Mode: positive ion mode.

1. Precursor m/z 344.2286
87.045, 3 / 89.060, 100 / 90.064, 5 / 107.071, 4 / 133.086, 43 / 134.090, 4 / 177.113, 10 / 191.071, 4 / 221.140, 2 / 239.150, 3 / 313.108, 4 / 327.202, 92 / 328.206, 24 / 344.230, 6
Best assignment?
[M+NH4]+ of C14H30O8: heptaethylene glycol, OCCOCCOCCOCCOCCOCCOCCO, or an isomer much like it. Class: Organooxygen compounds. (p = 0.97). It comes off at 6.0 min.
Assigned peaks: m/z 344.230 precursor; m/z 327.202 C14H31O8+ loss of NH3; m/z 177.113 C8H17O4+ loss of C6H17NO4; m/z 133.086 C6H13O3+; m/z 107.071 C4H11O3+; m/z 89.060 C4H9O2+
Ranked candidates for C14H30O8 [M+NH4]+: 0.47 heptaethylene glycol, OCCOCCOCCOCCOCCOCCOCCO; 0.53 not listed

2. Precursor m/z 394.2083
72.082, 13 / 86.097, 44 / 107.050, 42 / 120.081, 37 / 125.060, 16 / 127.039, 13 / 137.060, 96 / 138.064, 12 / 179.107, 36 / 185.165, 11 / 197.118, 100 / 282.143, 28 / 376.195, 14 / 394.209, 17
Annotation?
Composition C17H32NO9+; not identified further. (p = 0.99). It comes off at 6.4 min.
Assigned peaks: m/z 394.209 precursor; m/z 197.118 C11H17O3+ loss of C6H15NO6; m/z 179.107 C11H15O2+; m/z 137.060 C8H9O2+; m/z 127.039 C6H7O3+; m/z 125.060 C7H9O2+; m/z 107.050 C7H7O+

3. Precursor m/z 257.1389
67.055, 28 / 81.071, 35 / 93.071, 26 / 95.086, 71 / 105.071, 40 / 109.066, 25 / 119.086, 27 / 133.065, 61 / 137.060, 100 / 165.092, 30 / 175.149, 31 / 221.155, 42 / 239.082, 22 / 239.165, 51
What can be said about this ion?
Likely formula C13H20O5 ([M+H]+, ion C13H21O5+). (p = 0.91). It comes off at 6.1 min.
Assigned peaks: m/z 165.092 C10H13O2+ loss of C3H8O3; m/z 137.060 C8H9O2+ loss of C5H12O3; m/z 133.065 C9H9O+ loss of C4H12O4; m/z 119.086 C9H11+ loss of C4H10O5; m/z 109.066 C7H9O+ loss of C6H12O4; m/z 105.071 C8H9+ loss of C5H12O5; m/z 95.086 C7H11+ loss of C6H10O5; m/z 93.071 C7H9+ loss of C6H12O5; m/z 81.071 C6H9+ loss of C7H12O5; m/z 67.055 C5H7+ loss of C8H14O5

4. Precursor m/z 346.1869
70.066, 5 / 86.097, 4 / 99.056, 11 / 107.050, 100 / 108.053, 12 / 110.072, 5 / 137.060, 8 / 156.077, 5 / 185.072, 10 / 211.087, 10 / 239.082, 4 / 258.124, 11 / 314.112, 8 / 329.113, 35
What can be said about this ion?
Likely formula C16H24O7 ([M+NH4]+, ion C16H28NO7+). (p = 0.94). It comes off at 5.9 min.
Assigned peaks: m/z 137.060 C8H9O2+; m/z 107.050 C7H7O+
Ranked candidates for C16H24O7 [M+NH4]+: 0.14 Rhododendrin, CC(CCc1ccc(O)cc1)OC1OC(CO)C(O)C(O)C1O; 0.86 not listed

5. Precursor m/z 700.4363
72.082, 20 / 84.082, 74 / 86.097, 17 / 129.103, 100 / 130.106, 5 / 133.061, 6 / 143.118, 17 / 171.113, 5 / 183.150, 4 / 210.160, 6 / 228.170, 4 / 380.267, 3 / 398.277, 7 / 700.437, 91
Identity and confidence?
Likely formula C31H57N9O9 ([M+H]+, ion C31H58N9O9+). (p = 0.99). It comes off at 6.2 min.
Assigned peaks: m/z 700.437 precursor; m/z 171.113 C8H15N2O2+; m/z 143.118 C7H15N2O+; m/z 133.061 C4H9N2O3+; m/z 129.103 C6H13N2O+; m/z 86.097 C5H12N+; m/z 84.082 C5H10N+; m/z 72.082 C4H10N+

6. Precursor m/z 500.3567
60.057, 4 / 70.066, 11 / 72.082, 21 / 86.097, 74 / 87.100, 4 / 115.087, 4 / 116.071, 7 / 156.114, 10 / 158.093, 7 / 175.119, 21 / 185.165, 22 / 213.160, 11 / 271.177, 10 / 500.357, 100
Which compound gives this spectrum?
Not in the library, but it fragments like leucylleucylarginine (CC(C)CC(N)C(=O)NC(CC(C)C)C(=O)NC(CCCN=C(N)N)C(=O)O) offset by +99.0684 = +C5H9NO. That gives C23H45N7O5 ([M+H]+). Treat the relationship as a lead only. It comes off at 5.9 min.
Assigned peaks: m/z 500.357 precursor; m/z 271.177 C12H23N4O3+; m/z 185.165 C10H21N2O+; m/z 175.119 C6H15N4O2+; m/z 158.093 C6H12N3O2+; m/z 156.114 C7H14N3O+; m/z 116.071 C5H10NO2+; m/z 115.087 C5H11N2O+; m/z 86.097 C5H12N+; m/z 72.082 C4H10N+; m/z 70.066 C4H8N+

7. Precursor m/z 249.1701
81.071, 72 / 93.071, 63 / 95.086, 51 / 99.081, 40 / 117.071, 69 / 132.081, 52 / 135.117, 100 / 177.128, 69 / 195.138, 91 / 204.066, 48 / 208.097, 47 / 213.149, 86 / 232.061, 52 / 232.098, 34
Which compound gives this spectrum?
Likely formula C12H24O5 ([M+H]+, ion C12H25O5+). (p = 0.99). It comes off at 6.4 min.
Assigned peaks: m/z 213.149 C12H21O3+ loss of 2 H2O; m/z 195.138 C12H19O2+ loss of 3 H2O; m/z 177.128 C12H17O+ loss of H8O4; m/z 135.117 C10H15+ loss of C2H10O5; m/z 117.071 C9H9+ loss of C3H16O5; m/z 99.081 C6H11O+ loss of C6H14O4; m/z 95.086 C7H11+ loss of C5H14O5; m/z 93.071 C7H9+ loss of C5H16O5; m/z 81.071 C6H9+ loss of C6H16O5

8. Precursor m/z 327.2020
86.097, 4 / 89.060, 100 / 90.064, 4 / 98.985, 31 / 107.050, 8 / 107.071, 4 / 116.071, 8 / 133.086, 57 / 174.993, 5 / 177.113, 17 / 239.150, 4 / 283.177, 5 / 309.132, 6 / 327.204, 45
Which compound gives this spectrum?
[M+H]+ of C14H30O8: heptaethylene glycol, OCCOCCOCCOCCOCCOCCOCCO, or an isomer much like it. (p = 0.92). It comes off at 6.0 min.
Assigned peaks: m/z 327.204 precursor; m/z 283.177 C12H27O7+ loss of C2H4O; m/z 239.150 C10H23O6+ loss of C4H8O2; m/z 177.113 C8H17O4+ loss of C6H14O4; m/z 133.086 C6H13O3+ loss of C8H18O5; m/z 107.071 C4H11O3+; m/z 107.050 C7H7O+; m/z 89.060 C4H9O2+
Ranked candidates for C14H30O8 [M+H]+: 0.47 heptaethylene glycol, OCCOCCOCCOCCOCCOCCOCCO; 0.53 not listed

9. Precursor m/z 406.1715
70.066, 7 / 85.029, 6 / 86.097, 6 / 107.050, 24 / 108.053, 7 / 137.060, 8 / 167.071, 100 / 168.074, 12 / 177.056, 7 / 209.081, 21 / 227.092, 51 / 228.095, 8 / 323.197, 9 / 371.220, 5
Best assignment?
Likely formula C17H24O10 ([M+NH4]+, ion C17H28NO10+). (p = 1.00). It comes off at 6.3 min.
Assigned peaks: m/z 227.092 C11H15O5+ loss of C6H13NO5; m/z 209.081 C11H13O4+ loss of C6H15NO6; m/z 177.056 C10H9O3+; m/z 167.071 C9H11O3+; m/z 137.060 C8H9O2+; m/z 107.050 C7H7O+; m/z 85.029 C4H5O2+

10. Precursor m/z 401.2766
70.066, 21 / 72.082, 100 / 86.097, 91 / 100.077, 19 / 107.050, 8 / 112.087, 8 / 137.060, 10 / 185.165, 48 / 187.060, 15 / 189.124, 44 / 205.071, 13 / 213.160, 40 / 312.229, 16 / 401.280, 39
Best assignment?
Likely formula C19H36N4O5 ([M+H]+, ion C19H37N4O5+). (p = 0.95). It comes off at 6.3 min.
Assigned peaks: m/z 401.280 precursor; m/z 312.229 C16H30N3O3+ loss of C3H7NO2; m/z 213.160 C11H21N2O2+ loss of C8H16N2O3; m/z 189.124 C8H17N2O3+; m/z 187.060 C6H9N3O4+•; m/z 185.165 C10H21N2O+; m/z 137.060 C8H9O2+; m/z 112.087 C5H10N3+; m/z 107.050 C7H7O+; m/z 100.077 C5H10NO+; m/z 86.097 C5H12N+; m/z 72.082 C4H10N+; m/z 70.066 C4H8N+

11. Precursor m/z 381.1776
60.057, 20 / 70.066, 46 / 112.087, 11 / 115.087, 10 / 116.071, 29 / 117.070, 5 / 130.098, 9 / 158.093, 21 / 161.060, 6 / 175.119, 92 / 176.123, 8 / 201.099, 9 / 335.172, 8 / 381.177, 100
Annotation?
Likely formula C17H24N4O6 ([M+H]+, ion C17H25N4O6+). (p = 1.00). It comes off at 6.1 min.
Assigned peaks: m/z 381.177 precursor; m/z 201.099 C7H13N4O3+ loss of C10H12O3; m/z 175.119 C6H15N4O2+; m/z 161.060 C10H9O2+; m/z 158.093 C6H12N3O2+; m/z 130.098 C5H12N3O+; m/z 117.070 C9H9+; m/z 116.071 C5H10NO2+; m/z 115.087 C5H11N2O+; m/z 112.087 C5H10N3+; m/z 70.066 C4H8N+
Ranked candidates for C17H24N4O6 [M+H]+: 0.14 N=C(N)NCCCC(NC(=O)CC(O)(Cc1ccccc1)C(=O)O)C(=O)O (in silico); 0.86 not listed

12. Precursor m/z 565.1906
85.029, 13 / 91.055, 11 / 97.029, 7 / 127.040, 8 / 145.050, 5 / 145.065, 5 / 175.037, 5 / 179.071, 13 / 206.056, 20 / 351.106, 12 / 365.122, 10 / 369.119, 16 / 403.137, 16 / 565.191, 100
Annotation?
Likely formula C25H34O13 ([M+Na]+, ion C25H34NaO13+). Another ion of the same compound would help confirm this. (p = 0.92). It comes off at 6.4 min.
Assigned peaks: m/z 565.191 precursor; m/z 403.137 C19H24NaO8+ loss of C6H10O5; m/z 369.119 C15H22NaO9+ loss of C10H12O4; m/z 365.122 C16H22NaO8+; m/z 351.106 C15H20NaO8+; m/z 206.056 C9H11NaO4+•; m/z 179.071 C10H11O3+; m/z 175.037 C8H8NaO3+; m/z 145.065 C10H9O+; m/z 145.050 C6H9O4+; m/z 127.040 C6H7O3+; m/z 97.029 C5H5O2+; m/z 91.055 C7H7+; m/z 85.029 C4H5O2+

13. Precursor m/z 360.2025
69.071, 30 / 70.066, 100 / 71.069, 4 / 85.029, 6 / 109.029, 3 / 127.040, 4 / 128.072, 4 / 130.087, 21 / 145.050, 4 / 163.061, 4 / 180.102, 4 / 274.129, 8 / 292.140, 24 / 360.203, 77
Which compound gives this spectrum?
Likely formula C17H29NO7 ([M+H]+, ion C17H30NO7+). (p = 0.77). It comes off at 6.1 min.
Assigned peaks: m/z 360.203 precursor; m/z 292.140 C12H22NO7+ loss of C5H8; m/z 274.129 C12H20NO6+ loss of C5H10O; m/z 180.102 C10H14NO2+ loss of C7H16O5; m/z 163.061 C6H11O5+ loss of C11H19NO2; m/z 130.087 C6H12NO2+; m/z 127.040 C6H7O3+; m/z 85.029 C4H5O2+; m/z 70.066 C4H8N+; m/z 69.071 C5H9+

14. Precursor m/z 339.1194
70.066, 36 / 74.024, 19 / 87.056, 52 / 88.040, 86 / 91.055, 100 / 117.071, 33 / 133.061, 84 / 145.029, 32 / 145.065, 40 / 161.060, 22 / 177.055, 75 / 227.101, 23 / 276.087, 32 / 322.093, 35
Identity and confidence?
Likely formula C15H18N2O7 ([M+H]+, ion C15H19N2O7+). (p = 0.99). It comes off at 6.3 min.
Assigned peaks: m/z 177.055 C10H9O3+ loss of C5H10N2O4; m/z 161.060 C10H9O2+ loss of C5H10N2O5; m/z 145.065 C10H9O+ loss of C5H10N2O6; m/z 145.029 C9H5O2+ loss of C6H14N2O5; m/z 133.061 C4H9N2O3+; m/z 117.071 C9H9+; m/z 91.055 C7H7+; m/z 88.040 C3H6NO2+; m/z 87.056 C3H7N2O+; m/z 74.024 C2H4NO2+; m/z 70.066 C4H8N+

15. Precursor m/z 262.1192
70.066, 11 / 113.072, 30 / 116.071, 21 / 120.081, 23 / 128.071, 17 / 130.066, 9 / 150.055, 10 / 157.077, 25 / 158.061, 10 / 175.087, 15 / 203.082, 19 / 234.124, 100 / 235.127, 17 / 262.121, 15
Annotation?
Likely formula C13H15N3O3 ([M+H]+, ion C13H16N3O3+). (p = 0.94). It comes off at 6.3 min.
Assigned peaks: m/z 262.121 precursor; m/z 234.124 C12H16N3O2+ loss of CO; m/z 203.082 C11H11N2O2+ loss of C2H5NO; m/z 175.087 C10H11N2O+ loss of C3H5NO2; m/z 158.061 C10H8NO+ loss of C3H8N2O2; m/z 157.077 C10H9N2+ loss of C3H7NO3; m/z 150.055 C8H8NO2+ loss of C5H8N2O; m/z 130.066 C9H8N+ loss of C4H8N2O3; m/z 128.071 C6H10NO2+ loss of C7H6N2O; m/z 120.081 C8H10N+ loss of C5H6N2O3; m/z 116.071 C5H10NO2+ loss of C8H6N2O; m/z 113.072 C5H9N2O+ loss of C8H7NO2; m/z 70.066 C4H8N+ loss of C9H8N2O3

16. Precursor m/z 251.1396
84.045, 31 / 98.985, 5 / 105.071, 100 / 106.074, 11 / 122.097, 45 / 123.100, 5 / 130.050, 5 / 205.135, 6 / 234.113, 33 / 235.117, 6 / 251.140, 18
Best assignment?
Likely formula C13H18N2O3 ([M+H]+, ion C13H19N2O3+). (p = 0.98). It comes off at 6.2 min.
Assigned peaks: m/z 251.140 precursor; m/z 234.113 C13H16NO3+ loss of NH3; m/z 205.135 C12H17N2O+ loss of CH2O2; m/z 130.050 C5H8NO3+ loss of C8H11N; m/z 122.097 C8H12N+ loss of C5H7NO3; m/z 105.071 C8H9+ loss of C5H10N2O3; m/z 84.045 C4H6NO+ loss of C9H13NO2
Ranked candidates for C13H18N2O3 [M+H]+: 0.23 2-amino-5-oxo-5-(2-phenylethylamino)pentanoic acid, NC(CCC(=O)NCCc1ccccc1)C(=O)O (in silico); 0.77 not listed

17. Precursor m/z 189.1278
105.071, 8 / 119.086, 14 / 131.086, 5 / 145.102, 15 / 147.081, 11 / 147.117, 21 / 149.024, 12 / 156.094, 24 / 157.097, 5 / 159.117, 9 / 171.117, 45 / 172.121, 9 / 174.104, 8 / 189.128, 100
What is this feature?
Composition C13H17O+; not identified further. (p = 1.00). It comes off at 6.4 min.
Assigned peaks: m/z 189.128 precursor; m/z 174.104 C12H14O+•; m/z 171.117 C13H15+ loss of H2O; m/z 159.117 C12H15+ loss of CH2O; m/z 156.094 C12H12+•; m/z 147.117 C11H15+ loss of C2H2O; m/z 147.081 C10H11O+ loss of C3H6; m/z 145.102 C11H13+ loss of C2H4O; m/z 131.086 C10H11+ loss of C3H6O; m/z 119.086 C9H11+ loss of C4H6O; m/z 105.071 C8H9+ loss of C5H8O

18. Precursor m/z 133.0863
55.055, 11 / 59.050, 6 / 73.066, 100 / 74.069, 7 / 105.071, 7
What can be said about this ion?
Likely formula C6H12O3 ([M+H]+, ion C6H13O3+). (p = 0.96). It comes off at 6.3 min.
Assigned peaks: m/z 73.066 C4H9O+ loss of C2H4O2; m/z 59.050 C3H7O+ loss of C3H6O2; m/z 55.055 C4H7+ loss of C2H6O3

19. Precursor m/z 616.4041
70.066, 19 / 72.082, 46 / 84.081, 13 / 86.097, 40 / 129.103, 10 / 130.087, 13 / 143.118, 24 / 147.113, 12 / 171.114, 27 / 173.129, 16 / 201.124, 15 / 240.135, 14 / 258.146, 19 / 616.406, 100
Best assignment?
Likely formula C28H53N7O8 ([M+H]+, ion C28H54N7O8+). (p = 0.99). It comes off at 6.2 min.
Assigned peaks: m/z 616.406 precursor; m/z 258.146 C11H20N3O4+; m/z 240.135 C11H18N3O3+; m/z 201.124 C9H17N2O3+; m/z 173.129 C8H17N2O2+; m/z 171.114 C8H15N2O2+; m/z 147.113 C6H15N2O2+; m/z 143.118 C7H15N2O+; m/z 130.087 C6H12NO2+; m/z 129.103 C6H13N2O+; m/z 86.097 C5H12N+; m/z 84.081 C5H10N+; m/z 72.082 C4H10N+; m/z 70.066 C4H8N+

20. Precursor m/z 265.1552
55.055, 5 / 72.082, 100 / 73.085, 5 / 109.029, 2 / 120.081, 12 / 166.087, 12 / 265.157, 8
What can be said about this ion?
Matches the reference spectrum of Valylphenylalanine. Formula C14H20N2O3, ion [M+H]+, structure CC(C)C(N)C(=O)NC(Cc1ccccc1)C(=O)O. It comes off at 6.1 min.
Assigned peaks: m/z 265.157 precursor; m/z 166.087 C9H12NO2+ (piece *NC(Cc1ccccc1)C(=O)O); m/z 120.081 C8H10N+ phenylalanine immonium; m/z 72.082 C4H10N+ valine immonium; m/z 55.055 C4H7+

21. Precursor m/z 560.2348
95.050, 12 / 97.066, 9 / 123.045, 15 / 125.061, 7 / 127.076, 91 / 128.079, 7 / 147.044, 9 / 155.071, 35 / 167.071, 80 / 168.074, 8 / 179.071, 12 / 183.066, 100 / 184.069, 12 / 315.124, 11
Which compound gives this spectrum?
Likely formula C25H34O13 ([M+NH4]+, ion C25H38NO13+). (p = 0.98). It comes off at 6.4 min.
Assigned peaks: m/z 183.066 C9H11O4+; m/z 179.071 C10H11O3+; m/z 167.071 C9H11O3+; m/z 155.071 C8H11O3+; m/z 147.044 C9H7O2+; m/z 127.076 C7H11O2+; m/z 125.061 C7H9O2+; m/z 123.045 C7H7O2+; m/z 97.066 C6H9O+; m/z 95.050 C6H7O+

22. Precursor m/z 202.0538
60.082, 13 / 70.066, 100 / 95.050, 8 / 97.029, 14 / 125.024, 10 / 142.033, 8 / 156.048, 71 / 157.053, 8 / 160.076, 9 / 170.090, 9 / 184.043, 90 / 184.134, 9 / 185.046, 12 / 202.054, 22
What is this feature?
Likely formula C8H11NO3S ([M+H]+, ion C8H12NO3S+). (p = 0.77). It comes off at 6.0 min.
Assigned peaks: m/z 202.054 precursor; m/z 184.043 C8H10NO2S+ loss of H2O; m/z 156.048 C7H10NOS+ loss of CH2O2; m/z 142.033 C6H8NOS+ loss of C2H4O2; m/z 125.024 C6H5O3+ loss of C2H7NS; m/z 97.029 C5H5O2+ loss of C3H7NOS; m/z 95.050 C6H7O+ loss of C2H5NO2S; m/z 70.066 C4H8N+ loss of C4H4O3S

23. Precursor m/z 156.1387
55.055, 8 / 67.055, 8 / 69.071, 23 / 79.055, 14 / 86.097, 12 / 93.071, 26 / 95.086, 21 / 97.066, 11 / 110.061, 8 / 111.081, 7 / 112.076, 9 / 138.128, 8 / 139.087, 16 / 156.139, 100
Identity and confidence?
Composition C9H18NO+; not identified further. (p = 0.99). It comes off at 5.9 min.
Assigned peaks: m/z 156.139 precursor; m/z 138.128 C9H16N+ loss of H2O; m/z 112.076 C6H10NO+ loss of C3H8; m/z 111.081 C7H11O+ loss of C2H7N; m/z 97.066 C6H9O+ loss of C3H9N; m/z 95.086 C7H11+ loss of C2H7NO; m/z 93.071 C7H9+ loss of C2H9NO; m/z 86.097 C5H12N+ loss of C4H6O; m/z 79.055 C6H7+ loss of C3H11NO; m/z 69.071 C5H9+ loss of C4H9NO; m/z 67.055 C5H7+ loss of C4H11NO; m/z 55.055 C4H7+ loss of C5H11NO

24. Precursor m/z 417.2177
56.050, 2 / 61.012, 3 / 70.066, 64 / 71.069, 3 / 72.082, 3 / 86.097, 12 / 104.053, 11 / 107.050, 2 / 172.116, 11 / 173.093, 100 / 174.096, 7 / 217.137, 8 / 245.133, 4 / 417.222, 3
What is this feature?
Likely formula C18H32N4O5S ([M+H]+, ion C18H33N4O5S+). (p = 0.99). It comes off at 5.9 min.
Assigned peaks: m/z 417.222 precursor; m/z 217.137 C10H21N2OS+; m/z 173.093 C7H13N2O3+; m/z 172.116 C9H18NS+; m/z 104.053 C4H10NS+; m/z 86.097 C5H12N+; m/z 70.066 C4H8N+
Ranked candidates for C18H32N4O5S [M+H]+: 0.09 CSCCC(N)C(=O)NC(CC(C)C)C(=O)N1CCCC1C(=O)NCC(=O)O (in silico); 0.05 CCC(C)C(NC(=O)C(N)CCSC)C(=O)N1CCCC1C(=O)NCC(=O)O (in silico); 0.86 not listed

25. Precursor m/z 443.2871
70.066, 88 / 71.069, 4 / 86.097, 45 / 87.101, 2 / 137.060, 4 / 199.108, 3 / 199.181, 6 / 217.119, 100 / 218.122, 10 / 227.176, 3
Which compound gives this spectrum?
Likely formula C21H38N4O6 ([M+H]+, ion C21H39N4O6+). (p = 1.00). It comes off at 6.4 min.
Assigned peaks: m/z 217.119 C9H17N2O4+; m/z 199.181 C11H23N2O+; m/z 86.097 C5H12N+; m/z 70.066 C4H8N+
Ranked candidates for C21H38N4O6 [M+H]+: 0.05 CCC(C)C(N)C(=O)NC(C(=O)N1CCCC1C(=O)NC(C(=O)O)C(C)O)C(C)CC (in silico); 0.04 CCC(C)C(NC(=O)C(N)CC(C)C)C(=O)N1CCCC1C(=O)NC(C(=O)O)C(C)O (in silico); 0.03 CCC(C)C(N)C(=O)NC(CC(C)C)C(=O)N1CCCC1C(=O)NC(C(=O)O)C(C)O (in silico); 0.88 not listed

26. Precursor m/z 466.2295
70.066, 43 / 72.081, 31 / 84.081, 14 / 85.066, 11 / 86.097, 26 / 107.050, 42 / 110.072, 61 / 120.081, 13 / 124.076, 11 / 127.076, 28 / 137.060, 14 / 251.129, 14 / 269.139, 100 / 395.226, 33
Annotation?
Composition C20H36NO11+; not identified further. (p = 0.98). It comes off at 6.2 min.
Assigned peaks: m/z 269.139 C14H21O5+ loss of C6H15NO6; m/z 251.129 C14H19O4+; m/z 137.060 C8H9O2+; m/z 127.076 C7H11O2+; m/z 107.050 C7H7O+; m/z 85.066 C5H9O+

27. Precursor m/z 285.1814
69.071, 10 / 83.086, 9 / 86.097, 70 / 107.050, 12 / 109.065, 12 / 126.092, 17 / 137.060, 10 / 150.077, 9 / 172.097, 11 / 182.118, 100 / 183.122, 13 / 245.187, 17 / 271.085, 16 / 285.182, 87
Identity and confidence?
Composition C14H25N2O4+; not identified further. (p = 0.94). It comes off at 6.4 min.
Assigned peaks: m/z 285.182 precursor; m/z 182.118 C10H16NO2+ loss of C4H9NO2; m/z 172.097 C8H14NO3+ loss of C6H11NO; m/z 150.077 C5H12NO4+ loss of C9H13N; m/z 137.060 C8H9O2+ loss of C6H16N2O2; m/z 126.092 C7H12NO+ loss of C7H13NO3; m/z 109.065 C7H9O+ loss of C7H16N2O3; m/z 107.050 C7H7O+ loss of C7H18N2O3; m/z 86.097 C5H12N+ loss of C9H13NO4; m/z 83.086 C6H11+; m/z 69.071 C5H9+

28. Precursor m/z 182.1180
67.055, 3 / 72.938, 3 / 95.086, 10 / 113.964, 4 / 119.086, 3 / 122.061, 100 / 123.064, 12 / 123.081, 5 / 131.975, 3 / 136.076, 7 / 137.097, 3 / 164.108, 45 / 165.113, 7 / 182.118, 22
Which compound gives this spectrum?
Composition C10H16NO2+; not identified further. (p = 1.00). It comes off at 6.1 min.
Assigned peaks: m/z 182.118 precursor; m/z 164.108 C10H14NO+ loss of H2O; m/z 136.076 C8H10NO+ loss of C2H6O; m/z 123.081 C8H11O+ loss of C2H5NO; m/z 122.061 C7H8NO+ loss of C3H8O; m/z 95.086 C7H11+ loss of C3H5NO2

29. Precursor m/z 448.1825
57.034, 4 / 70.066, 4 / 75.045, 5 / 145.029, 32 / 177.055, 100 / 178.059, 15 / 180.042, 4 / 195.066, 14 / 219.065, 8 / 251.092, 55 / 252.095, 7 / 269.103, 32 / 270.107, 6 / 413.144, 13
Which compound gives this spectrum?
Likely formula C19H26O11 ([M+NH4]+, ion C19H30NO11+). (p = 0.95). It comes off at 6.1 min.
Assigned peaks: m/z 269.103 C13H17O6+ loss of C6H13NO5; m/z 251.092 C13H15O5+ loss of C6H15NO6; m/z 219.065 C12H11O4+; m/z 195.066 C10H11O4+; m/z 177.055 C10H9O3+; m/z 145.029 C9H5O2+; m/z 75.045 C3H7O2+

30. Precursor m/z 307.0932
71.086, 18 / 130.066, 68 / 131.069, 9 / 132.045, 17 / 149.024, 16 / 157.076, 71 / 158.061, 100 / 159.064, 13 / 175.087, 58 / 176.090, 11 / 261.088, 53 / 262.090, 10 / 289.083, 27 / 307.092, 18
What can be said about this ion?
Likely formula C14H14N2O6 ([M+H]+, ion C14H15N2O6+). (p = 0.95). It comes off at 5.9 min.
Assigned peaks: m/z 307.092 precursor; m/z 289.083 C14H13N2O5+ loss of H2O; m/z 261.088 C13H13N2O4+ loss of CH2O2; m/z 175.087 C10H11N2O+ loss of C4H4O5; m/z 158.061 C10H8NO+ loss of C4H7NO5; m/z 157.076 C10H9N2+ loss of C4H6O6; m/z 149.024 C8H5O3+ loss of C6H10N2O3; m/z 132.045 C8H6NO+ loss of C6H9NO5; m/z 130.066 C9H8N+ loss of C5H7NO6

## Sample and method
Sample origin: Cyrtopodium glutiniferum
MS platform: Q Exactive Plus
Preparation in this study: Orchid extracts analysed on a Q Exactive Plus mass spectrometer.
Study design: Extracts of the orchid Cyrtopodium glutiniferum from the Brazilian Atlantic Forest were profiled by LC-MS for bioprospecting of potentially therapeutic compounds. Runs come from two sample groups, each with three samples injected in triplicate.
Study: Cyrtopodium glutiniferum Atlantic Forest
